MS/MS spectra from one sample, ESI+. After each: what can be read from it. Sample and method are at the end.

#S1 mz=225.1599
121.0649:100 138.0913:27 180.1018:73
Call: Ion formula C12H21N2O2+; adduct and structure open. RT 180 s.
Peak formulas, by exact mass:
  180.1018: C10H14NO2+ loss of C2H7N
  138.0913: C8H12NO+ loss of C4H9NO
  121.0649: C8H9O+ loss of C4H12N2O

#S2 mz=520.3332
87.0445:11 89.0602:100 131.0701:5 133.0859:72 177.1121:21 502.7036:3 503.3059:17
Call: Putatively undecaethylene glycol (C22H46O12, [M+NH4]+): OCCOCCOCCOCCOCCOCCOCCOCCOCCOCCOCCO. RT 203 s.
Peak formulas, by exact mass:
  503.3059: C22H47O12+ loss of NH3
  177.1121: C8H17O4+ (piece *CCOCCOCCOCCO)
  133.0859: C6H13O3+ (piece *CCOCCOCCO)
  131.0701: C6H11O3+
  89.0602: C4H9O2+ (piece *CCOCCO)
  87.0445: C4H7O2+

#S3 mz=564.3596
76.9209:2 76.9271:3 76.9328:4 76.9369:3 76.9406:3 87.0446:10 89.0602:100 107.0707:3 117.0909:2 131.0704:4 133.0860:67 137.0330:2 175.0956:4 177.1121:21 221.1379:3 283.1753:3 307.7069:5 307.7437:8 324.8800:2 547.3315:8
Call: Formula C24H50O13, ion [M+NH4]+. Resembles dodecaethylene glycol (C(COCCOCCOCCO)OCCOCCOCCOCCOCCOCCOCCOCCO) but not peak for peak; possibly an isomer. RT 210 s.
Peak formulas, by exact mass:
  547.3315: C24H51O13+ loss of NH3
  221.1379: C10H21O5+
  177.1121: C8H17O4+
  133.0860: C6H13O3+
  131.0704: C6H11O3+
  117.0909: C6H13O2+
  89.0602: C4H9O2+
  87.0446: C4H7O2+

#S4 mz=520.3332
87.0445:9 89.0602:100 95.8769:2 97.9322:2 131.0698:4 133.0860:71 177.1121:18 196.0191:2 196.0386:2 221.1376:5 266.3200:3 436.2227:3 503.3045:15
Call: Neutral formula C22H46O12 ([M+NH4]+); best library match undecaethylene glycol, SMILES OCCOCCOCCOCCOCCOCCOCCOCCOCCOCCOCCO. RT 214 s.
Peak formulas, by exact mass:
  503.3045: C22H47O12+ loss of NH3
  221.1376: C10H21O5+ (piece *CCOCCOCCOCCOCCO)
  177.1121: C8H17O4+ (piece *CCOCCOCCOCCO)
  133.0860: C6H13O3+ (piece *CCOCCOCCO)
  131.0698: C6H11O3+
  89.0602: C4H9O2+ (piece *CCOCCO)
  87.0445: C4H7O2+

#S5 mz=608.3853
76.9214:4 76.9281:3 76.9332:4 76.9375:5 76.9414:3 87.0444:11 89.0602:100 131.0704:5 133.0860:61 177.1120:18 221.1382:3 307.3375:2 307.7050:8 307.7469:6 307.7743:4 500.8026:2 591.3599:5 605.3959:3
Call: C26H54O14, seen as [M+NH4]+; assigned to HO-PEG13-OH, OCCOCCOCCOCCOCCOCCOCCOCCOCCOCCOCCOCCOCCO. RT 215 s.
Peak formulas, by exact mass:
  591.3599: C26H55O14+ loss of NH3
  177.1120: C8H17O4+ (piece *CCOCCOCCOCCO)
  133.0860: C6H13O3+ (piece *CCOCCOCCO)
  131.0704: C6H11O3+
  89.0602: C4H9O2+ (piece *CCOCCO)
  87.0444: C4H7O2+
Possible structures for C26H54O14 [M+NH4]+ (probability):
  HO-PEG13-OH, OCCOCCOCCOCCOCCOCCOCCOCCOCCOCCOCCOCCOCCO: 95%
  other: 5%

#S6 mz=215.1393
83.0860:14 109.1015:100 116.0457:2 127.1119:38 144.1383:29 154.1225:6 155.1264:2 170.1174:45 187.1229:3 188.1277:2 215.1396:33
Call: Likely formula C10H18N2O3 ([M+H]+, ion C10H19N2O3+). RT 217 s.
Peak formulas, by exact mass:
  215.1396: C10H19N2O3+ precursor
  170.1174: C9H16NO2+ loss of CH3NO
  154.1225: C9H16NO+ loss of CH3NO2
  144.1383: C8H18NO+ loss of C2HNO2
  127.1119: C8H15O+ loss of C2H4N2O2
  109.1015: C8H13+ loss of C2H6N2O3
  83.0860: C6H11+ loss of C4H8N2O3

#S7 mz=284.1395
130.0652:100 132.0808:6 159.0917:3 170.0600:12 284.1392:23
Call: Putatively cyclo(L-Trp-L-Pro) (C16H17N3O2, [M+H]+): c12ccccc1c(CC1NC(=O)C3CCCN3C1=O)c[nH]2. RT 240 s.
Peak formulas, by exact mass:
  284.1392: C16H18N3O2+ precursor
  170.0600: C11H8NO+ loss of C5H10N2O
  159.0917: C10H11N2+ tryptophan immonium
  132.0808: C9H10N+ (piece *Cc1c[nH]c2ccccc12)
  130.0652: C9H8N+ indolylmethyl (quinolinium)

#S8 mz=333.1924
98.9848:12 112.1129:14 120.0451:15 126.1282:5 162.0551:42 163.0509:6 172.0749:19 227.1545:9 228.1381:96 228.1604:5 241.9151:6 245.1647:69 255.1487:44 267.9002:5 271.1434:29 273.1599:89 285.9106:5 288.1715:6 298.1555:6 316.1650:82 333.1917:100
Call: Ion formula probably C17H25N4O3+. RT 267 s.
Peak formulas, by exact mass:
  333.1917: C17H25N4O3+ precursor
  316.1650: C17H22N3O3+ loss of NH3
  298.1555: C17H20N3O2+ loss of H2O + NH3
  288.1715: C16H22N3O2+ loss of CH3NO
  273.1599: C16H21N2O2+ loss of CH4N2O
  271.1434: C16H19N2O2+ loss of CH6N2O
  255.1487: C16H19N2O+ loss of CH6N2O2
  245.1647: C15H21N2O+ loss of C2H4N2O2
  228.1604: C12H22NO3+ loss of C5H3N3
  228.1381: C15H18NO+ loss of C2H7N3O2
  227.1545: C15H19N2+ loss of C2H6N2O3
  172.0749: C9H8N4+•
  163.0509: C8H7N2O2+ loss of C9H18N2O
  162.0551: C9H8NO2+ loss of C8H17N3O
  126.1282: C8H16N+
  120.0451: C7H6NO+
  112.1129: C7H14N+

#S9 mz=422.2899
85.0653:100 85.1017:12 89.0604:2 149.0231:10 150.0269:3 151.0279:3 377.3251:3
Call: Ion formula probably C24H40NO5+. RT 417 s.
Peak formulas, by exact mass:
  149.0231: C8H5O3+
  85.1017: C6H13+
  85.0653: C5H9O+

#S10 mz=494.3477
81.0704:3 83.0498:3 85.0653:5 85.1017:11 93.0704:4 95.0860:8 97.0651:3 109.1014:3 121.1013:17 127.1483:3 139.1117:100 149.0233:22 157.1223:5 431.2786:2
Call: Ion formula C28H48NO6+; adduct and structure open. RT 420 s.
Peak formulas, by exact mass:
  157.1223: C9H17O2+
  149.0233: C8H5O3+
  139.1117: C9H15O+
  121.1013: C9H13+
  95.0860: C7H11+
  85.1017: C6H13+
  85.0653: C5H9O+

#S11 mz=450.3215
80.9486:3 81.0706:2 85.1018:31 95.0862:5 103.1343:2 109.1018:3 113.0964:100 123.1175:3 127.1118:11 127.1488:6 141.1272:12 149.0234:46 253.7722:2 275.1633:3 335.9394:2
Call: Ion formula C26H44NO5+; adduct and structure open. RT 425 s.
Peak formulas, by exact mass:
  149.0234: C8H5O3+
  141.1272: C9H17O+
  127.1488: C9H19+
  127.1118: C8H15O+
  113.0964: C7H13O+
  95.0862: C7H11+
  85.1018: C6H13+

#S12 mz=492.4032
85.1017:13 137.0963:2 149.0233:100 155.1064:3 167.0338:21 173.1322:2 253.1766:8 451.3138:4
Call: Likely formula C30H50O4 ([M+NH4]+, ion C30H54NO4+). RT 425 s.
Peak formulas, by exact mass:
  167.0338: C8H7O4+
  149.0233: C8H5O3+
  85.1017: C6H13+
Possible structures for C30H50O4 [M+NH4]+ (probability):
  Diundecyl phthalate, CCCCCCCCCCCOC(=O)c1ccccc1C(=O)OCCCCCCCCCCC: 4%
  bis(9-methyldecyl) benzene-1,4-dicarboxylate, CC(C)CCCCCCCCOC(=O)c1ccc(C(=O)OCCCCCCCCC(C)C)cc1: 3%
  CCCCCCCCCCCCOC(=O)c1ccc(C(=O)OCCCCCCCCCC)cc1 (in silico): 3%
  other: 90%

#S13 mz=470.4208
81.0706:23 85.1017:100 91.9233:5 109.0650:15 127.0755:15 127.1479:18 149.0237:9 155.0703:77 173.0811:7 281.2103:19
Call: Ion formula C28H56NO4+; adduct and structure open. RT 431 s.
Peak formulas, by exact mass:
  173.0811: C8H13O4+
  155.0703: C8H11O3+
  127.1479: C9H19+
  127.0755: C7H11O2+
  109.0650: C7H9O+
  85.1017: C6H13+
  81.0706: C6H9+

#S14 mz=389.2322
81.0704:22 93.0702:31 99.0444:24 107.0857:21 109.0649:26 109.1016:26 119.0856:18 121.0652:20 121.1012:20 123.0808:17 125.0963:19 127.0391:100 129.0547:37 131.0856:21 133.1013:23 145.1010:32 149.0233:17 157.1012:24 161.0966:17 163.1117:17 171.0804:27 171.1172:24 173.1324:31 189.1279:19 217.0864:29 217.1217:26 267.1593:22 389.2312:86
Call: Ion formula C23H33O5+; adduct and structure open. RT 432 s.
Peak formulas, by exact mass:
  389.2312: C23H33O5+ precursor
  267.1593: C15H23O4+ loss of C8H10O
  217.1217: C14H17O2+ loss of C9H16O3
  217.0864: C13H13O3+ loss of C10H20O2
  189.1279: C13H17O+
  173.1324: C13H17+
  171.1172: C13H15+
  171.0804: C12H11O+
  163.1117: C11H15O+
  161.0966: C11H13O+
  157.1012: C12H13+
  149.0233: C8H5O3+
  145.1010: C11H13+
  133.1013: C10H13+
  131.0856: C10H11+
  129.0547: C6H9O3+
  127.0391: C6H7O3+
  125.0963: C8H13O+
  123.0808: C8H11O+
  121.1012: C9H13+
  121.0652: C8H9O+
  119.0856: C9H11+
  109.1016: C8H13+
  109.0649: C7H9O+
  107.0857: C8H11+
  99.0444: C5H7O2+
  93.0702: C7H9+
  81.0704: C6H9+

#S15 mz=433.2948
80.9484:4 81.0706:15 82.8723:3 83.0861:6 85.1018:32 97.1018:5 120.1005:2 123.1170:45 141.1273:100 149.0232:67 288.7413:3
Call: Likely formula C26H40O5 ([M+H]+, ion C26H41O5+). RT 435 s.
Peak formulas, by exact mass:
  149.0232: C8H5O3+
  141.1273: C9H17O+
  123.1170: C9H15+
  97.1018: C7H13+
  85.1018: C6H13+
  83.0861: C6H11+
  81.0706: C6H9+

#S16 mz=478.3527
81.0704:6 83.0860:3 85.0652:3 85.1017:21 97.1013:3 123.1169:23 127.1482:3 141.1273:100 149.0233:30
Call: Ion formula probably C28H48NO5+. RT 436 s.
Peak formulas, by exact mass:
  149.0233: C8H5O3+
  141.1273: C9H17O+
  123.1169: C9H15+
  85.1017: C6H13+
  81.0704: C6H9+

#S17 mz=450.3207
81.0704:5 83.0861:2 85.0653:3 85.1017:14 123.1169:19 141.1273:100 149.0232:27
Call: Likely formula C26H40O5 ([M+NH4]+, ion C26H44NO5+). RT 437 s.
Peak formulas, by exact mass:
  149.0232: C8H5O3+
  141.1273: C9H17O+
  123.1169: C9H15+
  85.1017: C6H13+
  81.0704: C6H9+

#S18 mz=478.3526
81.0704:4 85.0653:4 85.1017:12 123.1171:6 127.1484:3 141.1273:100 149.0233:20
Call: Ion formula probably C28H48NO5+. RT 442 s.
Peak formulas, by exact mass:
  149.0233: C8H5O3+
  141.1273: C9H17O+
  123.1171: C9H15+
  85.1017: C6H13+
  85.0653: C5H9O+

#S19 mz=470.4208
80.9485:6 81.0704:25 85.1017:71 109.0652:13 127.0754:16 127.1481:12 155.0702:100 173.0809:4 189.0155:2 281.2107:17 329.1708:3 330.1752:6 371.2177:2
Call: Ion formula C28H56NO4+; adduct and structure open. RT 442 s.
Peak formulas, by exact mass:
  173.0809: C8H13O4+
  155.0702: C8H11O3+
  127.1481: C9H19+
  127.0754: C7H11O2+
  109.0652: C7H9O+
  85.1017: C6H13+
  81.0704: C6H9+

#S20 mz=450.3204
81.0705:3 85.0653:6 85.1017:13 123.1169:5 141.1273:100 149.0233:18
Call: Likely formula C26H40O5 ([M+NH4]+, ion C26H44NO5+). RT 442 s.
Peak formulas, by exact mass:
  149.0233: C8H5O3+
  141.1273: C9H17O+
  123.1169: C9H15+
  85.1017: C6H13+
  85.0653: C5H9O+

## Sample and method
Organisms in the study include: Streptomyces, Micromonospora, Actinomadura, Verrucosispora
MS platform: Q Exactive
Preparation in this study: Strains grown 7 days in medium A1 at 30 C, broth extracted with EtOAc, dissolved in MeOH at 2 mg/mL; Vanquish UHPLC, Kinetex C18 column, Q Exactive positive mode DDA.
Sample metadata: method: Q Exactive, C18, positive mode; time: 7 days; medium: medium A1; extract: ethyl acetate; material: bacterial culture crude extract; strain: PTE-043
Title: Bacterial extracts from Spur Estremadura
